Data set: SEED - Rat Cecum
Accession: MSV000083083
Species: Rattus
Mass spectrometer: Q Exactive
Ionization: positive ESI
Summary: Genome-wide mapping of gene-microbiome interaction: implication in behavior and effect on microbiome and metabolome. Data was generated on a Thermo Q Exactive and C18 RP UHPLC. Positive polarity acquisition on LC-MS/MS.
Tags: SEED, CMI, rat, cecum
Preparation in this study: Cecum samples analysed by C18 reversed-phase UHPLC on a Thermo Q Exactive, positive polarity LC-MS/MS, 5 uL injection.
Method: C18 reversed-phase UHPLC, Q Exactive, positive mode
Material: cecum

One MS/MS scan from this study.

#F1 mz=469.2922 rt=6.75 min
57.034:51[C3H5O+] 57.070:41[C4H9+] 69.070:43[C5H9+] 83.086:60[C6H11+] 97.101:51[C7H13+] 98.984:458[H4O4P+] 155.010:999[C3H8O5P+] 173.021:136[C3H10O6P+] 229.047:105[C6H14O7P+]
Which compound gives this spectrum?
Lipid LPG O-16:1 (C22H45O8P, [M+H]+); chains and positions are not fixed. Confidence 0.93.
